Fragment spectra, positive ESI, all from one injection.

{"spectrum_id": "S1", "precursor": 490.3737, "z": "1+", "MZ": [104.1067, 490.3732, 132.1017, 105.1099, 86.0961], "i": [100, 40, 28, 4, 4], "ann": ["C5H14NO+", "precursor", "C6H14NO2+", "", ""]}
Interpretation: Ion formula C26H52NO7+; adduct and structure open. Observed at 1074 s.

{"spectrum_id": "S2", "precursor": 490.3736, "z": "1+", "MZ": [104.1067, 490.3731, 132.1017, 105.1100, 86.0961], "i": [100, 38, 27, 4, 4], "ann": ["C5H14NO+", "precursor", "C6H14NO2+", "", ""]}
Interpretation: Ion formula C26H52NO7+; adduct and structure open. Observed at 1073 s.

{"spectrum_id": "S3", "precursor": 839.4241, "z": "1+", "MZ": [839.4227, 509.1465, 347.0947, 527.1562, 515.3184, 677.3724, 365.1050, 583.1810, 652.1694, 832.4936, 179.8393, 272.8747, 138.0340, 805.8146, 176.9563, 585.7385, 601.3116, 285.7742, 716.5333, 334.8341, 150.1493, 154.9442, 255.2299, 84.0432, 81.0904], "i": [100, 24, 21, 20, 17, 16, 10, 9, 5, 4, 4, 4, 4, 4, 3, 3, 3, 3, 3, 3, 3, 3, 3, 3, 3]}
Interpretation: Unassigned. Observed at 1034 s.

{"spectrum_id": "S4", "precursor": 634.4519, "z": "1+", "MZ": [89.0593, 247.2051, 133.0855, 291.2314, 121.0647, 71.0853, 85.1010, 165.0907, 147.0806, 149.0960, 87.0438, 177.1113, 209.1160, 312.8974, 284.3442, 471.5316, 489.2072, 107.0699, 596.5500, 142.9910, 219.1741, 533.7266, 91.0156, 541.6636, 341.4095, 341.8937, 163.1128, 57.0698, 214.8315, 146.1072, 203.2218, 333.1843, 127.1365], "i": [100, 93, 56, 52, 36, 27, 23, 21, 19, 16, 14, 10, 9, 9, 8, 7, 7, 7, 7, 7, 6, 6, 6, 6, 6, 6, 6, 6, 6, 6, 6, 6, 5], "ann": ["C4H9O2+", "C17H27O+", "C6H13O3+", "C19H31O2+", "C8H9O+", "C5H11+", "C6H13+", "C10H13O2+", "C10H11O+", "C10H13O+", "C4H7O2+", "C8H17O4+", "C12H17O3+", "", "", "", "", "C4H11O3+", "", "", "", "", "", "", "", "", "", "C4H9+", "", "", "", "", ""]}
Interpretation: [M+NH4]+ of C33H60O10. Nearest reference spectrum Nonoxynol-9, CCCCCCCCCc1ccc(OCCOCCOCCOCCOCCOCCOCCOCCOCCO)cc1; the fit is partial, so an isomer is as likely. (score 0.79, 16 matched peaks). Observed at 1161 s.

{"spectrum_id": "S5", "precursor": 311.1849, "z": "1+", "MZ": [209.1167, 237.1116, 265.1780, 167.1063, 153.0546, 293.1746, 199.0600, 190.0182, 197.8239, 181.0486, 223.9286, 255.1215, 100.9411, 69.8903, 130.0763, 51.9204, 125.0598, 203.1051, 306.0555], "i": [100, 53, 11, 7, 5, 5, 4, 3, 3, 3, 3, 2, 2, 2, 2, 2, 2, 2, 2], "ann": ["C12H17O3+", "C13H17O4+ (loss of C4H10O)", "", "C10H15O2+", "C8H9O3+", "C17H25O4+ (loss of H2O)", "", "", "", "", "", "", "", "", "", "", "", "", ""]}
Interpretation: Best ion formula, uncertain: C17H27O5+. Observed at 988 s.

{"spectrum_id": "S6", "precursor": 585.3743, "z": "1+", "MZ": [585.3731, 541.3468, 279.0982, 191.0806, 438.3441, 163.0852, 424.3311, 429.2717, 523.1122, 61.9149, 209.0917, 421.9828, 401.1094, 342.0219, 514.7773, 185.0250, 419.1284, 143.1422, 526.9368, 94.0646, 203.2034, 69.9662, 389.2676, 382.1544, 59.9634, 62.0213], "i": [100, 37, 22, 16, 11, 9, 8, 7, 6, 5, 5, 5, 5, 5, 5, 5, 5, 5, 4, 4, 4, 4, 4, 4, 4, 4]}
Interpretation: Unassigned. Observed at 1079 s.

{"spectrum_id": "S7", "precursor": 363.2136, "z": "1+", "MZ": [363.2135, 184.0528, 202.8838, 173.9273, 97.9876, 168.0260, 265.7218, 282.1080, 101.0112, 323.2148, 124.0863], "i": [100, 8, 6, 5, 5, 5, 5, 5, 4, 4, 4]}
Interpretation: Unassigned. Observed at 1159 s.

{"spectrum_id": "S8", "precursor": 279.1589, "z": "1+", "MZ": [149.0230, 219.0559, 279.1600, 237.1735, 167.0337, 159.0807, 205.0852, 191.8807, 215.1408, 67.0538, 109.0708, 106.1164], "i": [100, 12, 5, 5, 5, 4, 3, 3, 3, 3, 3, 3], "ann": ["C8H5O3+", "", "precursor", "", "C8H7O4+", "", "", "", "", "", "", ""]}
Interpretation: Ion C16H23O4+, likely [M+H]+ of C16H22O4; structure open. Observed at 1150 s.
Chance of each structure for C16H22O4 [M+H]+: Dibutyl phthalate, CCCCOC(=O)c1ccccc1C(=O)OCCCC 0.48 | Diisobutyl phthalate, CC(C)COC(=O)c1ccccc1C(=O)OCC(C)C 0.12 | Octyl hydrogen phthalate, CCCCCCCCOC(=O)c1ccccc1C(=O)O 0.04 | something else 0.36

{"spectrum_id": "S9", "precursor": 518.4048, "z": "1+", "MZ": [104.1067, 518.4042, 132.1017, 86.0960, 73.0283], "i": [100, 40, 28, 3, 2], "ann": ["C5H14NO+", "precursor", "C6H14NO2+", "", ""]}
Interpretation: Ion formula C28H56NO7+; adduct and structure open. Observed at 1126 s.

{"spectrum_id": "S10", "precursor": 490.3734, "z": "1+", "MZ": [104.1066, 490.3724, 132.1016, 86.0960], "i": [100, 46, 27, 3], "ann": ["C5H14NO+", "precursor", "C6H14NO2+", ""]}
Interpretation: Ion formula C26H52NO7+; adduct and structure open. Observed at 1082 s.

{"spectrum_id": "S11", "precursor": 490.3733, "z": "1+", "MZ": [104.1065, 490.3722, 132.1016, 86.0961], "i": [100, 44, 26, 3], "ann": ["C5H14NO+", "precursor", "C6H14NO2+", ""]}
Interpretation: Ion formula C26H52NO7+; adduct and structure open. Observed at 1084 s.

{"spectrum_id": "S12", "precursor": 480.3085, "z": "1+", "MZ": [339.2886, 83.0852, 95.0852, 135.1166, 97.1008, 121.1008, 81.0695, 109.1009, 69.0695, 149.1324, 308.2940, 265.2524, 111.1165, 247.2412, 93.0695, 107.0853, 67.0539, 123.1168, 163.1479, 85.1007, 71.0853, 111.0797, 97.0641, 153.1282, 139.1116, 125.0957], "i": [100, 14, 13, 13, 12, 12, 10, 9, 8, 7, 6, 6, 6, 5, 4, 4, 3, 3, 3, 3, 3, 3, 3, 3, 2, 2], "ann": ["C21H39O3+", "C6H11+", "C7H11+", "C10H15+", "C7H13+", "C9H13+", "C6H9+", "C8H13+", "C5H9+", "C11H17+", "C20H38NO+", "C18H33O+", "C8H15+", "C18H31+", "C7H9+", "C8H11+", "", "", "", "", "", "", "", "", "", ""]}
Interpretation: lysophosphatidylethanolamine; LPE 18:1; C23H46NO7P; [M+H]+. Observed at 1098 s.

{"spectrum_id": "S13", "precursor": 490.3735, "z": "1+", "MZ": [104.1067, 490.3731, 132.1017, 178.1072, 86.0961, 105.1100, 252.1438], "i": [100, 33, 30, 11, 4, 3, 2], "ann": ["C5H14NO+", "precursor", "C6H14NO2+", "C7H16NO4+", "C5H12N+", "", ""]}
Interpretation: Ion formula C26H52NO7+; adduct and structure open. Observed at 1043 s.

{"spectrum_id": "S14", "precursor": 311.1850, "z": "1+", "MZ": [209.1165, 237.1114, 265.1788, 153.0537, 191.1063, 255.1219, 167.1054, 293.1728, 181.0475, 59.9483, 247.2832, 250.2599, 111.0434, 187.7801], "i": [100, 54, 11, 5, 5, 4, 4, 4, 3, 2, 2, 2, 2, 2], "ann": ["C12H17O3+", "C13H17O4+ (loss of C4H10O)", "C16H25O3+ (loss of CH2O2)", "C8H9O3+", "C12H15O2+", "C13H19O5+ (loss of C4H8)", "C10H15O2+", "", "", "", "", "", "", ""]}
Interpretation: Ion C17H27O5+, likely [M+H]+ of C17H26O5; structure open. Observed at 987 s.

{"spectrum_id": "S15", "precursor": 634.4521, "z": "1+", "MZ": [89.0593, 247.2050, 133.0855, 291.2313, 121.0646, 71.0852, 85.1008, 165.0911, 147.0803, 87.0437, 149.0957, 163.1115, 135.0802, 107.0701, 57.0702, 177.1117, 209.1177, 119.0485, 336.9472, 69.8893, 69.0699, 228.9088, 563.4144, 87.8665, 156.0721, 342.8788, 124.9539, 401.3384, 182.8317, 56.9073, 84.1171], "i": [100, 87, 63, 49, 38, 28, 23, 21, 20, 15, 12, 10, 9, 9, 8, 7, 7, 6, 5, 5, 5, 5, 5, 4, 4, 4, 4, 4, 4, 4, 3], "ann": ["C4H9O2+", "C17H27O+", "C6H13O3+", "C19H31O2+", "C8H9O+", "C5H11+", "C6H13+", "C10H13O2+", "C10H11O+", "C4H7O2+", "C10H13O+", "C11H15O+", "C9H11O+", "C4H11O3+", "C4H9+", "C8H17O4+", "C12H17O3+", "C8H7O+", "", "", "", "", "", "", "", "", "", "", "", "", ""]}
Interpretation: Level 3: C33H60O10 | [M+NH4]+ | Nonoxynol-9 or isomer | CCCCCCCCCc1ccc(OCCOCCOCCOCCOCCOCCOCCOCCOCCO)cc1. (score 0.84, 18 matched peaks). Observed at 1162 s.

{"spectrum_id": "S16", "precursor": 311.1852, "z": "1+", "MZ": [209.1167, 237.1116, 265.1797, 153.0537, 181.0483, 255.1225, 191.1064, 111.0435, 131.9293, 148.0667, 56.9370, 166.1040, 57.9252, 112.9450, 62.9619], "i": [100, 56, 13, 6, 6, 4, 3, 3, 2, 2, 2, 2, 2, 2, 2], "ann": ["C12H17O3+", "C13H17O4+ (loss of C4H10O)", "C16H25O3+ (loss of CH2O2)", "C8H9O3+", "C9H9O4+", "C13H19O5+ (loss of C4H8)", "", "", "", "", "", "", "", "", ""]}
Interpretation: Ion C17H27O5+, likely [M+H]+ of C17H26O5; structure open. Observed at 1077 s.

{"spectrum_id": "S17", "precursor": 311.1850, "z": "1+", "MZ": [209.1166, 237.1114, 265.1793, 153.0548, 199.0598, 181.0492, 293.1770, 167.1063, 255.1220, 247.7639, 237.2340, 237.1316, 219.1014, 269.1500, 290.7619, 111.0445], "i": [100, 50, 10, 8, 6, 5, 5, 4, 4, 3, 2, 2, 2, 2, 2, 2], "ann": ["C12H17O3+", "C13H17O4+ (loss of C4H10O)", "C16H25O3+ (loss of CH2O2)", "C8H9O3+", "C9H11O5+", "C9H9O4+", "", "C10H15O2+", "", "", "", "", "", "", "", ""]}
Interpretation: Ion C17H27O5+, likely [M+H]+ of C17H26O5; structure open. Observed at 1002 s.

{"spectrum_id": "S18", "precursor": 311.1851, "z": "1+", "MZ": [209.1166, 237.1113, 265.1794, 153.0546, 181.0495, 167.1061, 255.1219, 293.1758, 191.1056, 142.8282, 266.1473, 219.1009, 105.0400], "i": [100, 43, 11, 7, 6, 5, 4, 4, 3, 2, 2, 2, 2], "ann": ["C12H17O3+", "C13H17O4+ (loss of C4H10O)", "C16H25O3+ (loss of CH2O2)", "C8H9O3+", "C9H9O4+", "C10H15O2+", "", "", "", "", "", "", ""]}
Interpretation: Best ion formula, uncertain: C17H27O5+. Observed at 1005 s.

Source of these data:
Acquired on: LTQ Orbitrap Elite
Sample metadata: run type: blank
Project: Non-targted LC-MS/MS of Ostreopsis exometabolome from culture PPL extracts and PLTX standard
Tags: Ostreopsis, DOM, exometabolome
